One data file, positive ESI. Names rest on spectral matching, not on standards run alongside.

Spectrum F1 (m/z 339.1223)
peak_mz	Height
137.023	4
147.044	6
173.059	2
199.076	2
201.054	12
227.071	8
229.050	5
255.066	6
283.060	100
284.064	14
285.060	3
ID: The ion is C20H19O5+. Eluted at 359 s.
Assigned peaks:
m/z 137.023 C7H5O3+
m/z 147.044 C9H7O2+
m/z 201.054 C12H9O3+
m/z 227.071 C14H11O3+
m/z 229.050 C13H9O4+
m/z 255.066 C15H11O4+ (C5H8O lost)
m/z 283.060 C16H11O5+ (C4H8 lost)

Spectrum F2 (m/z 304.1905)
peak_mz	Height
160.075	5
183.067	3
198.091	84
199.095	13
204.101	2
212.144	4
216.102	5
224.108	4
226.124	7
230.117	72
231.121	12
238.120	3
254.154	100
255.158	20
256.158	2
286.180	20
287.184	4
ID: The ion is C18H26NO3+. Eluted at 422 s.
Assigned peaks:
m/z 160.075 C10H10NO+
m/z 216.102 C13H14NO2+ (C5H12O lost)
m/z 224.108 C15H14NO+ (C3H12O2 lost)
m/z 226.124 C15H16NO+ (C3H10O2 lost)
m/z 230.117 C14H16NO2+ (C4H10O lost)
m/z 254.154 C17H20NO+ (CH6O2 lost)
m/z 286.180 C18H24NO2+ (H2O lost)

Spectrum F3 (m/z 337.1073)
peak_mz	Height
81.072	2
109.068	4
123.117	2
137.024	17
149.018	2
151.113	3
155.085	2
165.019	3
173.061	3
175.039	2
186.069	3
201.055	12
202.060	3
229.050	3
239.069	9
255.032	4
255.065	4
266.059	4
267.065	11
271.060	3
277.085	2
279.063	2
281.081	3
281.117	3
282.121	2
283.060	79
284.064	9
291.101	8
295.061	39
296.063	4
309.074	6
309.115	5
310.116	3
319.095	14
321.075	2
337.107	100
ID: Formula C20H16O5, ion [M+H]+. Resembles Glabrone (CC1(C)C=Cc2c(ccc(-c3coc4cc(O)ccc4c3=O)c2O)O1) but not peak for peak; possibly an isomer. Eluted at 384 s.
Assigned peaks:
m/z 137.024 C7H5O3+
m/z 155.085 C12H11+
m/z 173.061 C11H9O2+
m/z 175.039 C10H7O3+
m/z 201.055 C12H9O3+
m/z 229.050 C13H9O4+
m/z 255.065 C15H11O4+ (C5H6O lost)
m/z 267.065 C16H11O4+ (C4H6O lost)
m/z 271.060 C15H11O5+ (C5H6 lost)
m/z 277.085 C18H13O3+ (C2H4O2 lost)
m/z 281.081 C17H13O4+ (C3H4O lost)
m/z 281.117 C18H17O3+ (C2O2 lost)
m/z 283.060 C16H11O5+ (C4H6 lost)
m/z 291.101 C19H15O3+ (CH2O2 lost)
m/z 295.061 C17H11O5+ (C3H6 lost)
m/z 337.107 precursor

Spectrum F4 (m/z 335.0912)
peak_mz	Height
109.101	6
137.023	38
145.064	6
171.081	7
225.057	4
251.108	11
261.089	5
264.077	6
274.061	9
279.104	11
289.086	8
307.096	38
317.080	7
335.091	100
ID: The ion is C20H15O5+. Eluted at 391 s.
Assigned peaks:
m/z 137.023 C7H5O3+
m/z 145.064 C10H9O+
m/z 171.081 C12H11O+
m/z 289.086 C19H13O3+ (CH2O2 lost)
m/z 307.096 C19H15O4+ (CO lost)
m/z 317.080 C20H13O4+ (H2O lost)
m/z 335.091 precursor

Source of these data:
Source given for the study: food metagenome
Acquired on: maXis
Extract: ethanol-water (19:1)
Method: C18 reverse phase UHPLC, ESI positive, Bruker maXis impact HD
Setting: solid material, frozen
Food category: food_source_plant
Material: Tea_herbal
Title: GFOP - Food - Beverage - Data set 1
